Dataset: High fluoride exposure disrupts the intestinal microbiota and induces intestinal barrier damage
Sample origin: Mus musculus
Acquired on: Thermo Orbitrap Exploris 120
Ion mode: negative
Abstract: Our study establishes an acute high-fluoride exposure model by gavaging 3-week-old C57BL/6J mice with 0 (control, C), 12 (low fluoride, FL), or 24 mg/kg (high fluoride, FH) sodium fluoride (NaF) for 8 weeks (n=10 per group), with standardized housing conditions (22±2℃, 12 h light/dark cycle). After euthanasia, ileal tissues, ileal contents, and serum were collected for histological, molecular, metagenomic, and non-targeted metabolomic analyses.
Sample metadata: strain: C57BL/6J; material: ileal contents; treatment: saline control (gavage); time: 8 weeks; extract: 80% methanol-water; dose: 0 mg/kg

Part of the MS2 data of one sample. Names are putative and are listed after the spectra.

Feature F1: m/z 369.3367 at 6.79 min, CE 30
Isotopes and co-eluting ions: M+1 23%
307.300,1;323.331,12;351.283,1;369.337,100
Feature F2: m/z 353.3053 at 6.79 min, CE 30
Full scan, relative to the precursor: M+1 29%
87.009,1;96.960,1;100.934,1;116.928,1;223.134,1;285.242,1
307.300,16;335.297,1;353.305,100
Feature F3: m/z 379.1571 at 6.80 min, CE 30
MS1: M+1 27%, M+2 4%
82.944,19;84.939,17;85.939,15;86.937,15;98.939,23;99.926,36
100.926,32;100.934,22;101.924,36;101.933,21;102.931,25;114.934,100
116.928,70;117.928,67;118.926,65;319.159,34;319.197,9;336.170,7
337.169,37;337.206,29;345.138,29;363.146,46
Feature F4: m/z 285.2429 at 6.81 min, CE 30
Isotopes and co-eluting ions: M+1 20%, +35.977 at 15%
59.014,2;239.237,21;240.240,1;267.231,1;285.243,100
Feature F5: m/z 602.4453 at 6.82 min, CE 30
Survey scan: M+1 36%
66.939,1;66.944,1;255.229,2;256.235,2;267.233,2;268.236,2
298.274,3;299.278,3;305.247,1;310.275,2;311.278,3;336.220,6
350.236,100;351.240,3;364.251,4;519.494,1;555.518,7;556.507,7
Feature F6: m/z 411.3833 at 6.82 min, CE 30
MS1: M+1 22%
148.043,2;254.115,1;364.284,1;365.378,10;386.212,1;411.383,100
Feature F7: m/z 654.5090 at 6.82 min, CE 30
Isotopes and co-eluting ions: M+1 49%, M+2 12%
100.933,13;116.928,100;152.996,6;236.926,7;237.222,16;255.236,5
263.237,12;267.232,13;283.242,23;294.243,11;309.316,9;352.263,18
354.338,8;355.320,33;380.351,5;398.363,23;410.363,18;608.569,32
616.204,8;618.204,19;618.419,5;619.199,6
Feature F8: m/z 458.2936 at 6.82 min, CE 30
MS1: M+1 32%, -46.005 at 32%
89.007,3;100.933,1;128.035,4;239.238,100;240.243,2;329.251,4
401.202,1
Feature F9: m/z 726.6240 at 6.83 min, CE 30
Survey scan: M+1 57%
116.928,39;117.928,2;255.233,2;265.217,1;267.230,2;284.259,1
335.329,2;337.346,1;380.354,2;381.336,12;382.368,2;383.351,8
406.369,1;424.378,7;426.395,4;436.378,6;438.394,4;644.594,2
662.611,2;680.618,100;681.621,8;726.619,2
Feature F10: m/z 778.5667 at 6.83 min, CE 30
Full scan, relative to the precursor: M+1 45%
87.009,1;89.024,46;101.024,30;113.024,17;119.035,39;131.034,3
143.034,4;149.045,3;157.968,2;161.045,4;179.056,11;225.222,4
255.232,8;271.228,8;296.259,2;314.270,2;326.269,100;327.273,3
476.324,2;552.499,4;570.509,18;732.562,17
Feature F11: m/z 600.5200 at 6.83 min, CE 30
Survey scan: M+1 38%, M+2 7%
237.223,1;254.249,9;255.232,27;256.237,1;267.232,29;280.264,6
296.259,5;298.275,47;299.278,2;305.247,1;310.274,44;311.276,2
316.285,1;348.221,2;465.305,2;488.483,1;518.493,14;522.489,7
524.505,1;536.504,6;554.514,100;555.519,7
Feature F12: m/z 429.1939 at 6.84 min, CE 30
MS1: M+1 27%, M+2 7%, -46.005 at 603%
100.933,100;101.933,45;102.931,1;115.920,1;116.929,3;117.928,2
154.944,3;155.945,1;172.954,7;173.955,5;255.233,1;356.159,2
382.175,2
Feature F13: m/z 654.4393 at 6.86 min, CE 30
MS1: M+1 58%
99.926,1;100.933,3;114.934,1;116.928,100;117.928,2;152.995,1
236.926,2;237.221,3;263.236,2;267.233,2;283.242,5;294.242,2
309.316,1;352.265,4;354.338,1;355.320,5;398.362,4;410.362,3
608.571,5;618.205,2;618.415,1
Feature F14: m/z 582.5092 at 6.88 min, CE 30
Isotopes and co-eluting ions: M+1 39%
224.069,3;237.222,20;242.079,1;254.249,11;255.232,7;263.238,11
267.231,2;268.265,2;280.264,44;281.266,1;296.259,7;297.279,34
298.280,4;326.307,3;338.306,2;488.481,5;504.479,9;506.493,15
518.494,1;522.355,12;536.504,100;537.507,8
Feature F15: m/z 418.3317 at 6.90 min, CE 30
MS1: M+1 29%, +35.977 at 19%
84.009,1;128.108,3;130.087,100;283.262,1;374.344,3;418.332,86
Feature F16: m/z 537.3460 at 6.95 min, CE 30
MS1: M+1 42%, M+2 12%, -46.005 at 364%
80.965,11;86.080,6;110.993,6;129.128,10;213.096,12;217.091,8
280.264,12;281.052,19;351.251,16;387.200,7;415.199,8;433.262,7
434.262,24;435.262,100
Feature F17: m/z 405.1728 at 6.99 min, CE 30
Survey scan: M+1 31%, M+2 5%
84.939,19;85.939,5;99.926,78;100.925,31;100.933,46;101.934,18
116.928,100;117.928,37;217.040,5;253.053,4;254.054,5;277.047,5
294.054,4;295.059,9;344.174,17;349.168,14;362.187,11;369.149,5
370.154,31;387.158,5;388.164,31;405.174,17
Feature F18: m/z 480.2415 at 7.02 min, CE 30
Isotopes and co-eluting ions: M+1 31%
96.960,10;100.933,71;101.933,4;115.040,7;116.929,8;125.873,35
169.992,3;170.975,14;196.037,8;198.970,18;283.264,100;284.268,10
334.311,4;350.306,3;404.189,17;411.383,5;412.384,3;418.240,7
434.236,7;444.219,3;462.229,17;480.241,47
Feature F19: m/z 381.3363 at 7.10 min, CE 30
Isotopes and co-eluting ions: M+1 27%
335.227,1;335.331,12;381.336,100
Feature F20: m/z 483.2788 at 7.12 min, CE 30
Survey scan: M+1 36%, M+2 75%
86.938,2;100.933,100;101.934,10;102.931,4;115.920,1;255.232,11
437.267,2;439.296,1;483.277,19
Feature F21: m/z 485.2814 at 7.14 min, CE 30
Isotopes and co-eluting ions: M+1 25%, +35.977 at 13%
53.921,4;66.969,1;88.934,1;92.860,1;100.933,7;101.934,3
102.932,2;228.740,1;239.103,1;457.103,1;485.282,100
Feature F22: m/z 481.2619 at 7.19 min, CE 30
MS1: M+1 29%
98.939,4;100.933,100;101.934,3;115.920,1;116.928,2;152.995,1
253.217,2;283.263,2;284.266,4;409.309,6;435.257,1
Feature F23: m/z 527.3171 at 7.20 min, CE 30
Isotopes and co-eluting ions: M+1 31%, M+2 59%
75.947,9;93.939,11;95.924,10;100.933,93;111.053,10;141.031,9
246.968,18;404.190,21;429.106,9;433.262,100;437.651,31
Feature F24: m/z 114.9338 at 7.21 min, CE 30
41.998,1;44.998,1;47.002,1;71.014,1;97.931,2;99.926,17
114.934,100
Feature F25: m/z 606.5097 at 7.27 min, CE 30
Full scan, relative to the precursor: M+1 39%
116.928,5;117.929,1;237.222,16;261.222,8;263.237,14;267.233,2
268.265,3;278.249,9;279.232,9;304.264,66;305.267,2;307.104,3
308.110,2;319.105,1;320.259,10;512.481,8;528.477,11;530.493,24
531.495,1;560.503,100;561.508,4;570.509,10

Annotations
F1 (369.3367): The ion is C23H45O3-. Likely class: Fatty Acyls.
Peak assignments: m/z 307.300 C21H39O- | m/z 323.331 C22H43O- | m/z 369.337 C23H45O3- precursor
F2 (353.3053): The ion is C22H41O3-. Likely class: Fatty Acyls. Confidence 0.99.
Peak assignments: m/z 87.009 C3H3O3- | m/z 285.242 C17H33O3- | m/z 307.300 C21H39O- | m/z 353.305 C22H41O3- precursor
F3 (379.1571): Not annotated.
F4 (285.2429): The ion is C17H33O3-. Likely class: Fatty Acyls.
Peak assignments: m/z 59.014 C2H3O2- | m/z 239.237 C16H31O- | m/z 285.243 C17H33O3- precursor
F5 (602.4453): Ion C33H64NO6S-, likely [M-H]- of C33H65NO6S; structure open. Likely class: Fatty Acyls. Confidence 0.91.
Peak assignments: m/z 336.220 C16H34NO4S- | m/z 350.236 C17H36NO4S- | m/z 364.251 C18H38NO4S-
F6 (411.3833): The ion is C26H51O3-. Likely class: Fatty Acyls. Confidence 1.00.
Peak assignments: m/z 365.378 C25H49O- | m/z 411.383 C26H51O3- precursor
F7 (654.5090): No annotation.
F8 (458.2936): The ion is C24H44NO5S-. Likely class: Carboxylic acids and derivatives. This ion alone may not settle the call. Confidence 0.93.
Peak assignments: m/z 128.035 C5H6NO3- | m/z 239.238 C16H31O-
F9 (726.6240): The ion is C43H84NO7-. Likely class: Sphingolipids. Confidence 1.00.
Peak assignments: m/z 381.336 C24H45O3- | m/z 383.351 C24H47O3- | m/z 424.378 C26H50NO3- | m/z 426.395 C26H52NO3- | m/z 436.378 C27H50NO3- | m/z 438.394 C27H52NO3- | m/z 680.618 C42H82NO5- | m/z 726.619 C43H84NO7- precursor
F10 (778.5667): The ion is C41H80NO12-. Confidence 0.98.
Peak assignments: m/z 89.024 C3H5O3- | m/z 101.024 C4H5O3- | m/z 113.024 C5H5O3- | m/z 119.035 C4H7O4- | m/z 143.034 C6H7O4- | m/z 161.045 C6H9O5- | m/z 179.056 C6H11O6- | m/z 255.232 C16H31O2- | m/z 271.228 C16H31O3- | m/z 326.269 C19H36NO3- | m/z 570.509 C34H68NO5- | m/z 732.562 C40H78NO10-
F11 (600.5200): The ion is C35H70NO6-. Likely class: Sphingolipids. Confidence 1.00.
Peak assignments: m/z 254.249 C16H32NO- | m/z 255.232 C16H31O2- | m/z 267.232 C17H31O2- | m/z 280.264 C18H34NO- | m/z 296.259 C18H34NO2- | m/z 298.275 C18H36NO2- | m/z 310.274 C19H36NO2- | m/z 518.493 C34H64NO2- | m/z 522.489 C33H64NO3- | m/z 536.504 C34H66NO3- | m/z 554.514 C34H68NO4-
F12 (429.1939): Unknown.
F13 (654.4393): No annotation.
F14 (582.5092): The ion is C35H68NO5-. Likely class: Sphingolipids. Confidence 1.00.
Peak assignments: m/z 237.222 C16H29O- | m/z 254.249 C16H32NO- | m/z 255.232 C16H31O2- | m/z 263.238 C18H31O- | m/z 280.264 C18H34NO- | m/z 296.259 C18H34NO2- | m/z 297.279 C19H37O2- | m/z 504.479 C33H62NO2- | m/z 506.493 C33H64NO2- | m/z 536.504 C34H66NO3-
F15 (418.3317): Ion C26H44NO3-, likely [M-H]- of C26H45NO3; structure open.
Peak assignments: m/z 130.087 C6H12NO2- | m/z 418.332 C26H44NO3- precursor
F16 (537.3460): Unassigned.
F17 (405.1728): Not annotated.
F18 (480.2415): Not annotated.
F19 (381.3363): The ion is C24H45O3-. Likely class: Fatty Acyls. Confidence 1.00.
Peak assignments: m/z 335.331 C23H43O- | m/z 381.336 C24H45O3- precursor
F20 (483.2788): Unknown.
F21 (485.2814): Unknown.
F22 (481.2619): No annotation.
F23 (527.3171): No annotation.
F24 (114.9338): No confident match or formula.
F25 (606.5097): The ion is C37H68NO5-. Likely class: Sphingolipids.
Peak assignments: m/z 237.222 C16H29O- | m/z 261.222 C18H29O- | m/z 263.237 C18H31O- | m/z 278.249 C18H32NO- | m/z 279.232 C18H31O2- | m/z 304.264 C20H34NO- | m/z 320.259 C20H34NO2- | m/z 528.477 C35H62NO2- | m/z 530.493 C35H64NO2- | m/z 560.503 C36H66NO3-
